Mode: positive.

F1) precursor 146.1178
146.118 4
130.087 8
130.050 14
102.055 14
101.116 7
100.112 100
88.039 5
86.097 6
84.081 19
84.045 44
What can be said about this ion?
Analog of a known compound (CC(O)CNC(C)C(=O)O); mass difference -1.9793, +CH2 -O. Ion C7H16NO2+, neutral C7H15NO2. The link is tentative. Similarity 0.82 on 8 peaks. tR 45 s.
Annotated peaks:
  84.045 C4H6NO+ (loss of C3H10O)
  84.081 C5H10N+ (loss of C2H6O2)
  86.097 C5H12N+ (loss of C2H4O2)
  100.112 C6H14N+ (loss of CH2O2)
  102.055 C4H8NO2+ (loss of C3H8)
  130.087 C6H12NO2+ (loss of CH4)
  146.118 precursor

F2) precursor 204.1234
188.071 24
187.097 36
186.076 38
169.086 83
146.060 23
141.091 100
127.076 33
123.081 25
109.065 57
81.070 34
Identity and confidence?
The ion is C9H18NO4+. Estimated probability 1.00. tR 47 s.
Annotated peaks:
  81.070 C6H9+
  109.065 C7H9O+ (loss of C2H9NO3)
  123.081 C8H11O+ (loss of CH7NO3)
  127.076 C7H11O2+ (loss of C2H7NO2)
  141.091 C8H13O2+ (loss of CH5NO2)
  169.086 C9H13O3+ (loss of H2O + NH3)
  187.097 C9H15O4+ (loss of NH3)

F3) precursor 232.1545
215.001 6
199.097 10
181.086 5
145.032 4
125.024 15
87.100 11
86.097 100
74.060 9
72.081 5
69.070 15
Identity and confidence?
The ion is C11H22NO4+. Estimated probability 1.00. tR 47 s.
Annotated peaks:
  69.070 C5H9+
  72.081 C4H10N+
  74.060 C3H8NO+
  86.097 C5H12N+
  125.024 C6H5O3+

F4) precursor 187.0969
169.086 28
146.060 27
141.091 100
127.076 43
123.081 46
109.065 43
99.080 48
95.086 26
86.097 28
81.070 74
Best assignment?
Level 4: C9H15O4+. Co-elutes with F2, which gives this ion as a fragment: possibly formed in the source. tR 48 s.
Annotated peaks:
  81.070 C6H9+
  95.086 C7H11+ (loss of C2H4O4)
  99.080 C6H11O+ (loss of C3H4O3)
  109.065 C7H9O+ (loss of C2H6O3)
  123.081 C8H11O+ (loss of CH2O2 + H2O)
  127.076 C7H11O2+ (loss of C2H4O2)
  141.091 C8H13O2+ (loss of CH2O2)
  169.086 C9H13O3+ (loss of H2O)

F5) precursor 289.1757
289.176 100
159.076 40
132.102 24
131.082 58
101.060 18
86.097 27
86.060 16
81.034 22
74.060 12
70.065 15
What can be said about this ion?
The ion is C13H25N2O5+. Estimated probability 0.93. tR 49 s.
Annotated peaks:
  70.065 C4H8N+
  74.060 C3H8NO+
  81.034 C5H5O+
  86.060 C4H8NO+
  86.097 C5H12N+
  101.060 C5H9O2+
  131.082 C5H11N2O2+
  132.102 C6H14NO2+
  159.076 C6H11N2O3+
  289.176 precursor

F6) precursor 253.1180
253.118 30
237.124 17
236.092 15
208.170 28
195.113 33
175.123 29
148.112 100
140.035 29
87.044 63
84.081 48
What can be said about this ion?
Ion formula probably C12H17N2O4+. Estimated probability 0.81. tR 49 s.
Annotated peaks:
  84.081 C5H10N+
  87.044 C4H7O2+
  140.035 C6H6NO3+
  148.112 C10H14N+
  175.123 C11H15N2+ (loss of CH2O4)
  195.113 C10H15N2O2+ (loss of C2H2O2)
  236.092 C12H14NO4+ (loss of NH3)
  253.118 precursor

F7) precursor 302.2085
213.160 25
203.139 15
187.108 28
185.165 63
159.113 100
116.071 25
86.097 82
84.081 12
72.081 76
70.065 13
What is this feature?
Likely formula C14H27N3O4 ([M+H]+, ion C14H28N3O4+). Class: Polypeptides. Estimated probability 0.94. tR 53 s.
Annotated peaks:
  70.065 C4H8N+
  72.081 C4H10N+
  84.081 C5H10N+
  86.097 C5H12N+
  116.071 C5H10NO2+
  159.113 C7H15N2O2+
  185.165 C10H21N2O+
  187.108 C8H15N2O3+
  203.139 C9H19N2O3+ (loss of C5H9NO)
  213.160 C11H21N2O2+ (loss of C3H7NO2)

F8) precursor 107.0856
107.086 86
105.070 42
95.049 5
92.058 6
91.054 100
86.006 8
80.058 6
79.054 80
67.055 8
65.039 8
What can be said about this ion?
The ion is C8H11+. Estimated probability 1.00. tR 53 s.
Ranked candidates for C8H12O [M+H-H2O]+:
  2,5-dimethylcyclohexa-2,4-dien-1-ol, CC1=CC=C(C)C(O)C1: 7%
  1,5-dimethylcyclohexa-2,4-dien-1-ol, CC1=CC=CC(C)(O)C1: 6%
  1,4-dimethylcyclohexa-2,4-dien-1-ol, CC1=CCC(C)(O)C=C1: 5%
  something else: 82%
Annotated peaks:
  65.039 C5H5+ (loss of C3H6)
  67.055 C5H7+ (loss of C3H4)
  79.054 C6H7+ (loss of C2H4)
  91.054 C7H7+ (loss of CH4)
  107.086 precursor

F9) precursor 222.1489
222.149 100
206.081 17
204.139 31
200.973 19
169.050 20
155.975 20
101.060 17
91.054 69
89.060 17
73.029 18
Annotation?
The ion is C13H20NO2+. Estimated probability 0.97. tR 55 s.
Annotated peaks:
  73.029 C3H5O2+
  91.054 C7H7+
  101.060 C5H9O2+
  204.139 C13H18NO+ (loss of H2O)
  222.149 precursor

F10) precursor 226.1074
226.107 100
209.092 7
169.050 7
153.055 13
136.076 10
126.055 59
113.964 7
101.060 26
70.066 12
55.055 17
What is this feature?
Likely formula C11H15NO4 ([M+H]+, ion C11H16NO4+). Estimated probability 0.85. tR 56 s.
Annotated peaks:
  55.055 C4H7+
  70.066 C4H8N+
  101.060 C5H9O2+
  126.055 C6H8NO2+
  136.076 C8H10NO+ (loss of C3H6O3)
  153.055 C8H9O3+ (loss of C3H7NO)
  169.050 C8H9O4+ (loss of C3H7N)
  226.107 precursor

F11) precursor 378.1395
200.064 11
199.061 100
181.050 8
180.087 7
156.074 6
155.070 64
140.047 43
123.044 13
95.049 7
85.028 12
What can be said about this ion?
Glucosyringic acid, COc1cc(C(=O)O)cc(OC)c1OC1OC(CO)C(O)C(O)C1O or a close isomer (C15H20O10, [M+NH4]+). Class: Tannins. Estimated probability 0.93. tR 56 s.
Ranked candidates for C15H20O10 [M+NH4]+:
  Glucosyringic acid, COc1cc(C(=O)O)cc(OC)c1OC1OC(CO)C(O)C(O)C1O: 40%
  Benzoic acid + 1O, 2MeO, O-Hex, COc1cc(C(=O)OC2OC(CO)C(O)C(O)C2O)cc(OC)c1O: 12%
  something else: 48%
Annotated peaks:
  85.028 C4H5O2+
  95.049 C6H7O+
  123.044 C7H7O2+
  140.047 C7H8O3+•
  155.070 C8H11O3+
  180.087 C6H14NO5+
  181.050 C9H9O4+
  199.061 C9H11O5+

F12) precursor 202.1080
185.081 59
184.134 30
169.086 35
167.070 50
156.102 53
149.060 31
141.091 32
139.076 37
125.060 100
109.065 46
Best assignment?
The ion is C9H16NO4+. Estimated probability 0.99. tR 58 s.
Annotated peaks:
  109.065 C7H9O+ (loss of C2H7NO3)
  125.060 C7H9O2+ (loss of C2H7NO2)
  139.076 C8H11O2+ (loss of CH5NO2)
  141.091 C8H13O2+ (loss of CH3NO2)
  149.060 C9H9O2+ (loss of 2 H2O + NH3)
  156.102 C8H14NO2+ (loss of CH2O2)
  167.070 C9H11O3+ (loss of H2O + NH3)
  185.081 C9H13O4+ (loss of NH3)

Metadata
Source: Homo sapiens
Acquired on: Q Exactive
Study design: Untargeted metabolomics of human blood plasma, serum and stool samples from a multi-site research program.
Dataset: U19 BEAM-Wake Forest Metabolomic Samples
Keywords: Serum, Plasma, Fecal
